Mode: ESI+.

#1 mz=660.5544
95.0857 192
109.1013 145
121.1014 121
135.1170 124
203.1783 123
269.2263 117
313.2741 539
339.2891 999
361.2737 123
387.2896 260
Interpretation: Lipid: DG 38:5 (C41H70O5, [M+NH4]+). Observed at 58.6 min.
Peak formulas, by exact mass: 95.0857 C7H11+; 109.1013 C8H13+; 121.1014 C9H13+; 135.1170 C10H15+; 203.1783 C15H23+; 269.2263 C20H29+; 313.2741 C19H37O3+; 339.2891 C21H39O3+; 361.2737 C23H37O3+; 387.2896 C25H39O3+

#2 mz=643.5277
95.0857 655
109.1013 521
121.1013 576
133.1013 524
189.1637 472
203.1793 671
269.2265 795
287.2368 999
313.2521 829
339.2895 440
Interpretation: Ion C41H71O5+, likely [M+H]+ of C41H70O5; structure open. Confidence 0.98. Observed at 58.8 min.
Peak formulas, by exact mass: 95.0857 C7H11+; 109.1013 C8H13+; 121.1013 C9H13+; 133.1013 C10H13+; 189.1637 C14H21+; 203.1793 C15H23+; 269.2265 C20H29+; 287.2368 C20H31O+; 313.2521 C22H33O+; 339.2895 C21H39O3+

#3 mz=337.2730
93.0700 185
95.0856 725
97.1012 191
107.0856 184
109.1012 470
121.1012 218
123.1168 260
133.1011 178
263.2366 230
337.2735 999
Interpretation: The ion is C21H37O3+. May be an in-source fragment. Confidence 1.00. Observed at 58.8 min.
Peak formulas, by exact mass: 93.0700 C7H9+; 95.0856 C7H11+; 97.1012 C7H13+; 107.0856 C8H11+; 109.1012 C8H13+; 121.1012 C9H13+; 123.1168 C9H15+; 133.1011 C10H13+; 263.2366 C18H31O+ loss of C3H6O2; 337.2735 C21H37O3+ (precursor)

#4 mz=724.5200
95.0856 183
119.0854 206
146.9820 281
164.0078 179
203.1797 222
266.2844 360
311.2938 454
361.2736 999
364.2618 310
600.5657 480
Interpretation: The ion is C41H75NO7P+. Class: Glycerophospholipids. Confidence 1.00. Observed at 59.0 min.
Peak formulas, by exact mass: 95.0856 C7H11+; 119.0854 C9H11+; 203.1797 C15H23+; 266.2844 C18H36N+; 311.2938 C20H39O2+; 361.2736 C23H37O3+

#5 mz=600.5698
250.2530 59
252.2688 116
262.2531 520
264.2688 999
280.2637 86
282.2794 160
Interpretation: Lipid: Cer 40:3;O2 (C40H75NO3, [M+H-H2O]+). Observed at 59.1 min.
Peak formulas, by exact mass: 250.2530 C17H32N+; 252.2688 C17H34N+; 262.2531 C18H32N+; 264.2688 C18H34N+; 280.2637 C18H34NO+; 282.2794 C18H36NO+

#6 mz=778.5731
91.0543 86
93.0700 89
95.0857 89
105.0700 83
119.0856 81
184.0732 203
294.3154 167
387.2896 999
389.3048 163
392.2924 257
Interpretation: The ion is C45H81NO7P+. Confidence 1.00. Observed at 59.3 min.
Peak formulas, by exact mass: 91.0543 C7H7+; 93.0700 C7H9+; 95.0857 C7H11+; 105.0700 C8H9+; 119.0856 C9H11+; 184.0732 C5H15NO4P+; 294.3154 C20H40N+; 387.2896 C25H39O3+; 389.3048 C25H41O3+

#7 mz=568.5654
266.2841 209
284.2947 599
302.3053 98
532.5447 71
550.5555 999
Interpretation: Lipid Cer 36:0;O2 (C36H73NO3, [M+H]+), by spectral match. Observed at 59.3 min.
Peak formulas, by exact mass: 266.2841 C18H36N+; 284.2947 C18H38NO+; 302.3053 C18H40NO2+; 532.5447 C36H70NO+ loss of 2 H2O; 550.5555 C36H72NO2+ loss of H2O

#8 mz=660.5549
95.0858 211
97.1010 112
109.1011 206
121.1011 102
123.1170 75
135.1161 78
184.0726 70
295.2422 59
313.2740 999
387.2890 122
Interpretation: Ion formula probably C41H74NO5+. Observed at 59.7 min.
Peak formulas, by exact mass: 95.0858 C7H11+; 97.1010 C7H13+; 109.1011 C8H13+; 121.1011 C9H13+; 123.1170 C9H15+; 135.1161 C10H15+; 295.2422 C22H31+; 313.2740 C19H37O3+; 387.2890 C25H39O3+

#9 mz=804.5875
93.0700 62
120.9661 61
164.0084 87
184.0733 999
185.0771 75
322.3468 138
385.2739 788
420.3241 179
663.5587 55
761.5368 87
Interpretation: The ion is C47H83NO7P+. Confidence 1.00. Observed at 60.0 min.
Peak formulas, by exact mass: 93.0700 C7H9+; 184.0733 C5H15NO4P+; 322.3468 C22H44N+

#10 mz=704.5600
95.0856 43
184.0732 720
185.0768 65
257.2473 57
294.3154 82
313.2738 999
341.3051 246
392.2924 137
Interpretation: ether phosphatidylcholine; PC O-31:1; C39H78NO7P; [M+H]+. Observed at 60.1 min.
Peak formulas, by exact mass: 95.0856 C7H11+; 184.0732 C5H15NO4P+; 257.2473 C16H33O2+; 294.3154 C20H40N+; 313.2738 C19H37O3+; 341.3051 C21H41O3+; 392.2924 C20H43NO4P+

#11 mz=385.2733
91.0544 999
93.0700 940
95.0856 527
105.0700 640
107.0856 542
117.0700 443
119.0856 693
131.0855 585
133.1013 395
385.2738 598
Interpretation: The ion is C25H37O3+. Confidence 1.00. Observed at 60.2 min.
Peak formulas, by exact mass: 91.0544 C7H7+; 93.0700 C7H9+; 95.0856 C7H11+; 105.0700 C8H9+; 107.0856 C8H11+; 117.0700 C9H9+; 119.0856 C9H11+; 131.0855 C10H11+; 133.1013 C10H13+; 385.2738 C25H37O3+ (precursor)

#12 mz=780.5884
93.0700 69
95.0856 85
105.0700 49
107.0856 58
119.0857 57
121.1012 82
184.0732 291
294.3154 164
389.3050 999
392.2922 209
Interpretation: The ion is C45H83NO7P+. Confidence 1.00. Observed at 60.4 min.
Peak formulas, by exact mass: 93.0700 C7H9+; 95.0856 C7H11+; 105.0700 C8H9+; 107.0856 C8H11+; 119.0857 C9H11+; 121.1012 C9H13+; 184.0732 C5H15NO4P+; 294.3154 C20H40N+; 389.3050 C25H41O3+

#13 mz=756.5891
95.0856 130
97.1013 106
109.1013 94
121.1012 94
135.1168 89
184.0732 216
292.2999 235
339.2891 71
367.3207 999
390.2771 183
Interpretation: The ion is C43H83NO7P+. Class: Glycerophospholipids. Confidence 0.99. Observed at 60.5 min.
Peak formulas, by exact mass: 95.0856 C7H11+; 97.1013 C7H13+; 109.1013 C8H13+; 121.1012 C9H13+; 135.1168 C10H15+; 184.0732 C5H15NO4P+; 292.2999 C20H38N+; 339.2891 C21H39O3+; 367.3207 C23H43O3+

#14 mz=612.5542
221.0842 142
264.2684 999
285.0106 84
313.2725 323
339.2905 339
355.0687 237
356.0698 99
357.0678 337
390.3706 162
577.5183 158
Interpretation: The ion is C37H74NO5+. Confidence 1.00. Observed at 60.8 min.
Peak formulas, by exact mass: 264.2684 C18H34N+; 313.2725 C19H37O3+; 339.2905 C21H39O3+; 577.5183 C37H69O4+ loss of H2O + NH3

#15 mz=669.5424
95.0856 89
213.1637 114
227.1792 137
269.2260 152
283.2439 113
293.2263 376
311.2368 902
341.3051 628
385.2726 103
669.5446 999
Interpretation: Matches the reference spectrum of DG 18:0_22:6: C43H72O5, ion [M+H]+. Observed at 60.8 min.
Peak formulas, by exact mass: 95.0856 C7H11+; 213.1637 C16H21+; 227.1792 C17H23+; 269.2260 C20H29+; 283.2439 C21H31+; 293.2263 C22H29+; 311.2368 C22H31O+; 341.3051 C21H41O3+; 385.2726 C25H37O3+; 669.5446 C43H73O5+ (precursor)

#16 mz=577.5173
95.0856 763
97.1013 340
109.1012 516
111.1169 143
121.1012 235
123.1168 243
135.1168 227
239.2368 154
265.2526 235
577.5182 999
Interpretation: The ion is C37H69O4+. Class: Glycerolipids. Confidence 1.00. Observed at 60.8 min.
Peak formulas, by exact mass: 95.0856 C7H11+; 97.1013 C7H13+; 109.1012 C8H13+; 111.1169 C8H15+; 121.1012 C9H13+; 123.1168 C9H15+; 135.1168 C10H15+; 239.2368 C16H31O+; 265.2526 C18H33O+; 577.5182 C37H69O4+ (precursor)

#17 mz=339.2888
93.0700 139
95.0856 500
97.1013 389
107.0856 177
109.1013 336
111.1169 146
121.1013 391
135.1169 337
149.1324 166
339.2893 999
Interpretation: The ion is C21H39O3+. Confidence 1.00. Observed at 61.0 min.
Peak formulas, by exact mass: 93.0700 C7H9+; 95.0856 C7H11+; 97.1013 C7H13+; 107.0856 C8H11+; 109.1013 C8H13+; 111.1169 C8H15+; 121.1013 C9H13+; 135.1169 C10H15+; 149.1324 C11H17+; 339.2893 C21H39O3+ (precursor)

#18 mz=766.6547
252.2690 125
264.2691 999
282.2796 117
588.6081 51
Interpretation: Ion C46H88NO7+, likely [M+H-H2O]+ of C46H89NO8; structure open. Class: Sphingolipids. Confidence 0.99. Observed at 61.0 min.
Peak formulas, by exact mass: 252.2690 C17H34N+; 264.2691 C18H34N+; 282.2796 C18H36NO+; 588.6081 C40H78NO+

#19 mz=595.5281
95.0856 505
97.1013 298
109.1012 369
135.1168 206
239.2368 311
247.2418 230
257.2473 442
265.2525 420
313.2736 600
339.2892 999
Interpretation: Ion C37H71O5+, likely [M+H]+ of C37H70O5; structure open. Confidence 1.00. Observed at 61.1 min.
Peak formulas, by exact mass: 95.0856 C7H11+; 97.1013 C7H13+; 109.1012 C8H13+; 135.1168 C10H15+; 239.2368 C16H31O+; 247.2418 C18H31+; 257.2473 C16H33O2+; 265.2525 C18H33O+; 313.2736 C19H37O3+; 339.2892 C21H39O3+

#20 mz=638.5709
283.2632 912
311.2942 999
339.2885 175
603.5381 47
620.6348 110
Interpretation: Ion C39H76NO5+, likely [M+NH4]+ of C39H72O5; structure open. Class: Glycerolipids. Confidence 0.98. Observed at 61.2 min.
Peak formulas, by exact mass: 283.2632 C18H35O2+; 311.2942 C20H39O2+; 339.2885 C21H39O3+; 603.5381 C39H71O4+ loss of H2O + NH3

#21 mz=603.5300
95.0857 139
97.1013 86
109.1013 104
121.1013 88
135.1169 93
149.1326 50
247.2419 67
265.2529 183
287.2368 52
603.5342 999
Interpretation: Ion C39H71O4+, likely [M+H-H2O]+ of C39H72O5; structure open. Confidence 0.95. Observed at 61.2 min.
Peak formulas, by exact mass: 95.0857 C7H11+; 97.1013 C7H13+; 109.1013 C8H13+; 121.1013 C9H13+; 135.1169 C10H15+; 149.1326 C11H17+; 247.2419 C18H31+; 265.2529 C18H33O+; 287.2368 C20H31O+; 603.5342 C39H71O4+ (precursor)

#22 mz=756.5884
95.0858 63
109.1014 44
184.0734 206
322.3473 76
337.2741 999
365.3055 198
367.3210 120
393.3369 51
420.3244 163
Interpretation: The ion is C43H83NO7P+. Confidence 1.00. Observed at 61.5 min.
Peak formulas, by exact mass: 95.0858 C7H11+; 109.1014 C8H13+; 184.0734 C5H15NO4P+; 322.3473 C22H44N+; 337.2741 C21H37O3+; 365.3055 C23H41O3+; 367.3210 C23H43O3+; 393.3369 C25H45O3+; 420.3244 C22H47NO4P+

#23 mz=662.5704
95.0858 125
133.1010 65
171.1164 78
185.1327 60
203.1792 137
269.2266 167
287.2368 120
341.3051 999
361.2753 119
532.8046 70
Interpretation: [M+NH4]+ of C41H72O5. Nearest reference: DG 18:0_20:4; the fit is partial. Observed at 61.8 min.
Peak formulas, by exact mass: 95.0858 C7H11+; 133.1010 C10H13+; 171.1164 C13H15+; 185.1327 C14H17+; 203.1792 C15H23+; 269.2266 C20H29+; 287.2368 C20H31O+; 341.3051 C21H41O3+; 361.2753 C23H37O3+

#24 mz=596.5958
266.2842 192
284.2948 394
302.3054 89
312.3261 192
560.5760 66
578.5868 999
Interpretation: Lipid Cer 38:0;O2 (C38H77NO3, [M+H]+), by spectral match. Observed at 62.2 min.
Peak formulas, by exact mass: 266.2842 C18H36N+; 284.2948 C18H38NO+; 302.3054 C18H40NO2+; 312.3261 C20H42NO+; 560.5760 C38H74NO+ loss of 2 H2O; 578.5868 C38H76NO2+ loss of H2O

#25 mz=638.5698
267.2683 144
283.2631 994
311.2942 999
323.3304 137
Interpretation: Ion C39H76NO5+, likely [M+NH4]+ of C39H72O5; structure open. Confidence 0.96. Observed at 62.2 min.
Peak formulas, by exact mass: 267.2683 C18H35O+; 283.2631 C18H35O2+; 311.2942 C20H39O2+; 323.3304 C22H43O+

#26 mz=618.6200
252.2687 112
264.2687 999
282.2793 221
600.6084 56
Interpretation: ceramide; Cer 18:1;O2/23:0; C41H81NO3; [M+H-H2O]+. Observed at 62.3 min.
Peak formulas, by exact mass: 252.2687 C17H34N+; 264.2687 C18H34N+; 282.2793 C18H36NO+; 600.6084 C41H78NO+ loss of H2O

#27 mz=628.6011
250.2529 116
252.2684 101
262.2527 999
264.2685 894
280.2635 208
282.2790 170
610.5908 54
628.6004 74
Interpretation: [M+H-H2O]+ of Cer 42:3;O2, C42H79NO3 (rule-based lipid annotation). Observed at 62.4 min.
Peak formulas, by exact mass: 250.2529 C17H32N+; 252.2684 C17H34N+; 262.2527 C18H32N+; 264.2685 C18H34N+; 280.2635 C18H34NO+; 282.2790 C18H36NO+; 610.5908 C42H76NO+ loss of H2O; 628.6004 C42H78NO2+ (precursor)

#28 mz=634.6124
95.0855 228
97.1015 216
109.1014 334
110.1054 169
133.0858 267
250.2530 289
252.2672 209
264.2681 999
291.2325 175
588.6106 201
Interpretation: Ion C41H80NO3+, likely [M+H]+ of C41H79NO3; structure open. Confidence 1.00. Observed at 62.6 min.
Peak formulas, by exact mass: 95.0855 C7H11+; 97.1015 C7H13+; 109.1014 C8H13+; 250.2530 C17H32N+; 252.2672 C17H34N+; 264.2681 C18H34N+; 291.2325 C19H31O2+; 588.6106 C40H78NO+ loss of CH2O2

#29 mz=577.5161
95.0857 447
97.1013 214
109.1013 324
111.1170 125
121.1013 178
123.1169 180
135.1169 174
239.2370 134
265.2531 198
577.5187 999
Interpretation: The ion is C37H69O4+. Confidence 1.00. Observed at 62.7 min.
Peak formulas, by exact mass: 95.0857 C7H11+; 97.1013 C7H13+; 109.1013 C8H13+; 111.1170 C8H15+; 121.1013 C9H13+; 123.1169 C9H15+; 135.1169 C10H15+; 239.2370 C16H31O+; 265.2531 C18H33O+; 577.5187 C37H69O4+ (precursor)

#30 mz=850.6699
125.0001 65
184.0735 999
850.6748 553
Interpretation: [M+H]+ of PC O-42:5, C50H92NO7P (rule-based lipid annotation). Sum composition; the individual chains are not resolved. Observed at 62.7 min.
Peak formulas, by exact mass: 125.0001 C2H6O4P+; 184.0735 C5H15NO4P+; 850.6748 C50H93NO7P+ (precursor)

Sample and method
Organism or sample type: Mus musculus; MERS coronavirus
MS platform: LTQ Orbitrap Velos
Sample metadata: time: day 7; strain: C57BL/6J-hDPP4; method: lipidomics LC-MS/MS positive mode, LTQ Orbitrap Velos, HSS T3; material: lung; dose: 5x10^6 pfu; treatment: icMERS-CoV MA1 infection, 5x10^6 pfu
Data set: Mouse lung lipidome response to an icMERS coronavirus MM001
